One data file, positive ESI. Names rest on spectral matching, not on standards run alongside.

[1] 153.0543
m/z = 73.0648; height = 4
m/z = 110.0361; height = 3
m/z = 123.0439; height = 70; ann = C7H7O2+
m/z = 124.0473; height = 4
m/z = 125.0595; height = 12; ann = C7H9O2+
m/z = 153.0544; height = 100; ann = precursor
What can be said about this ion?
The ion is C8H9O3+. Estimated probability 1.00. Observed at 9.5 min.
Possible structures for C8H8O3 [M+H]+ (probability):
  Vanillin, COc1cc(C=O)ccc1O: 9%
  2-(methoxymethyl)cyclohexa-2,5-diene-1,4-dione, COCC1=CC(=O)C=CC1=O: 9%
  3,4-Methylenedioxyanisole, COc1ccc2c(c1)OCO2: 8%
  4-Hydroxy-2-methoxybenzaldehyde, COc1cc(O)ccc1C=O: 6%
  COc1cccc2c1OCO2: 4%
  other: 64%

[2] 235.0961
m/z = 155.0701; height = 6; ann = C8H11O3+
m/z = 173.0803; height = 9
m/z = 175.0389; height = 7; ann = C10H7O3+
m/z = 217.0860; height = 100; ann = C13H13O3+
m/z = 217.1061; height = 12
m/z = 218.0889; height = 9
m/z = 235.0959; height = 49; ann = precursor
Identity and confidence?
C13H15O4+; most likely C13H14O4 as [M+H]+. No structure assigned. Estimated probability 0.92. Observed at 9.4 min.

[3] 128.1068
m/z = 55.0546; height = 68; ann = C4H7+
m/z = 59.0491; height = 11; ann = C3H7O+
m/z = 69.0699; height = 53; ann = C5H9+
m/z = 71.0491; height = 29; ann = C4H7O+
m/z = 81.0698; height = 27; ann = C6H9+
m/z = 83.0855; height = 100; ann = C6H11+
m/z = 101.0598; height = 10
m/z = 109.1014; height = 12
m/z = 111.0802; height = 27; ann = C7H11O+
m/z = 128.1069; height = 74; ann = precursor
Identity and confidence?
The ion is C7H14NO+. Estimated probability 0.99. Observed at 9.5 min.

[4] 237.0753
m/z = 85.0646; height = 20; ann = C5H9O+
m/z = 89.0596; height = 9; ann = C4H9O2+
m/z = 159.0810; height = 7; ann = C11H11O+
m/z = 179.0705; height = 10; ann = C10H11O3+
m/z = 191.0700; height = 12; ann = C11H11O3+
m/z = 218.0895; height = 12
m/z = 219.0650; height = 100; ann = C12H11O4+
m/z = 219.0995; height = 22
m/z = 220.0692; height = 9
m/z = 237.0751; height = 69; ann = precursor
Which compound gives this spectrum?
C12H13O5+; most likely C12H12O5 as [M+H]+. No structure assigned. Estimated probability 0.94. Observed at 9.4 min.

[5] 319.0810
m/z = 123.0439; height = 16; ann = C7H7O2+
m/z = 131.0493; height = 5; ann = C9H7O+
m/z = 147.0439; height = 24; ann = C9H7O2+
m/z = 165.0545; height = 13; ann = C9H9O3+
m/z = 167.0337; height = 100; ann = C8H7O4+
m/z = 167.0690; height = 4; ann = C9H11O3+
m/z = 168.0371; height = 7
m/z = 179.0336; height = 4; ann = C9H7O4+
m/z = 277.1067; height = 17
m/z = 278.1084; height = 4
Annotation?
C16H15O7+; most likely C16H14O7 as [M+H]+. No structure assigned. Estimated probability 0.96. Observed at 9.5 min.
Possible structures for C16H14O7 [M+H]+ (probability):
  O=Cc1c(O)cc(O)c2c1OC(c1ccc(O)c(O)c1)C(O)C2: 20%
  O=Cc1c(O)cc2c(c1O)CC(O)C(c1ccc(O)c(O)c1)O2: 18%
  Oc1ccc(C2Oc3cc4c(c(O)c3CC2O)OCO4)cc1O (in silico): 6%
  other: 56%

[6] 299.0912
m/z = 211.0749; height = 17; ann = C14H11O2+
m/z = 235.0389; height = 31
m/z = 239.0695; height = 43; ann = C15H11O3+
m/z = 240.0764; height = 23
m/z = 256.0738; height = 13
m/z = 267.0646; height = 42; ann = C16H11O4+
m/z = 271.0959; height = 100; ann = C16H15O4+
m/z = 272.0996; height = 8
m/z = 284.0692; height = 9
m/z = 299.0883; height = 40; ann = precursor
Identity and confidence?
The ion is C17H15O5+. Estimated probability 1.00. Observed at 9.3 min.

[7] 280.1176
m/z = 57.0701; height = 5; ann = C4H9+
m/z = 149.0232; height = 53; ann = C8H5O3+
m/z = 150.0267; height = 7
m/z = 191.0337; height = 45; ann = C10H7O4+
m/z = 245.0806; height = 8; ann = C14H13O4+
m/z = 263.0910; height = 100; ann = C14H15O5+
m/z = 264.0943; height = 8
What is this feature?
C14H18NO5+; most likely C14H14O5 as [M+NH4]+. No structure assigned. Estimated probability 0.94. Observed at 9.3 min.

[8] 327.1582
m/z = 98.9841; height = 6
m/z = 103.0541; height = 5; ann = C8H7+
m/z = 131.0491; height = 11; ann = C9H7O+
m/z = 133.0647; height = 35; ann = C9H9O+
m/z = 135.0803; height = 8; ann = C9H11O+
m/z = 137.0596; height = 100; ann = C8H9O2+
m/z = 145.0647; height = 8; ann = C10H9O+
m/z = 151.0753; height = 11; ann = C9H11O2+
m/z = 163.0752; height = 59; ann = C10H11O2+
m/z = 263.1068; height = 5; ann = C18H15O2+
What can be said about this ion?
The ion is C20H23O4+. Estimated probability 1.00. Observed at 9.4 min.
Possible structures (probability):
  Secoisolariciresinol, COc1cc(CC(CO)C(CO)Cc2ccc(O)c(OC)c2)ccc1O as [M+H-2H2O]+: 30%
  COc1ccc2c(c1)CC(C1COc3ccc(OC)cc3C1)CO2 as [M+H]+: 3%
  other: 67%

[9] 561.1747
m/z = 123.0439; height = 18; ann = C7H7O2+
m/z = 137.0596; height = 25; ann = C8H9O2+
m/z = 147.0438; height = 15; ann = C9H7O2+
m/z = 153.0544; height = 9; ann = C8H9O3+
m/z = 163.0752; height = 21; ann = C10H11O2+
m/z = 243.0644; height = 9; ann = C14H11O4+
m/z = 259.0597; height = 47; ann = C14H11O5+
m/z = 271.0956; height = 13; ann = C16H15O4+
m/z = 285.0753; height = 100; ann = C16H13O5+
m/z = 409.1284; height = 26; ann = C23H21O7+
Which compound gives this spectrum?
C31H29O10+; most likely C31H28O10 as [M+H]+. No structure assigned. Estimated probability 0.99. Observed at 9.5 min.

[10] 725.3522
m/z = 131.0490; height = 5; ann = C9H7O+
m/z = 133.0646; height = 28; ann = C9H9O+
m/z = 135.0801; height = 5; ann = C9H11O+
m/z = 137.0595; height = 100; ann = C8H9O2+
m/z = 138.0629; height = 4
m/z = 151.0752; height = 9; ann = C9H11O2+
m/z = 163.0751; height = 57; ann = C10H11O2+
m/z = 203.1062; height = 9; ann = C13H15O2+
m/z = 295.1325; height = 7; ann = C19H19O3+
Which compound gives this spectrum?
The ion is C40H53O12+. Estimated probability 1.00. Observed at 9.4 min.
Possible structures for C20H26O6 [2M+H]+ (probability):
  Secoisolariciresinol, COc1cc(CC(CO)C(CO)Cc2ccc(O)c(OC)c2)ccc1O: 30%
  other: 70%

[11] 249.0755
m/z = 118.0775; height = 25
m/z = 133.0645; height = 5; ann = C9H9O+
m/z = 151.0387; height = 14; ann = C8H7O3+
m/z = 161.0957; height = 100; ann = C11H13O+
m/z = 176.1193; height = 6
m/z = 207.0649; height = 33; ann = C11H11O4+
Annotation?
C13H13O5+; most likely C13H12O5 as [M+H]+. No structure assigned. Estimated probability 0.74. Observed at 9.5 min.

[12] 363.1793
m/z = 131.0490; height = 8; ann = C9H7O+
m/z = 133.0647; height = 21; ann = C9H9O+
m/z = 135.0803; height = 6; ann = C9H11O+
m/z = 137.0596; height = 100; ann = C8H9O2+
m/z = 138.0629; height = 5
m/z = 151.0753; height = 7; ann = C9H11O2+
m/z = 163.0751; height = 39; ann = C10H11O2+
m/z = 203.1064; height = 5; ann = C13H15O2+
Identity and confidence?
Level 3: C20H26O6 | [M+H]+ | Secoisolariciresinol or isomer | OCC(Cc1ccc(O)c(OC)c1)C(CO)Cc1ccc(O)c(OC)c1. Observed at 9.4 min.

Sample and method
Listed for the study as a whole: Bacteria, Fungi
Instrument: Q Exactive Plus
Preparation in this study: Wood shavings (20 mg) extracted in 50/50 methanol/water overnight; swabs extracted in ethanol; dried and reconstituted in 5% acetonitrile/water with 0.1% formic acid; reverse phase LC-MS/MS on Q Exactive Plus.
Extract: 50% methanol soak
Material: wood shavings extract
Method: reverse phase LC-MS/MS, Q Exactive Plus
Dataset: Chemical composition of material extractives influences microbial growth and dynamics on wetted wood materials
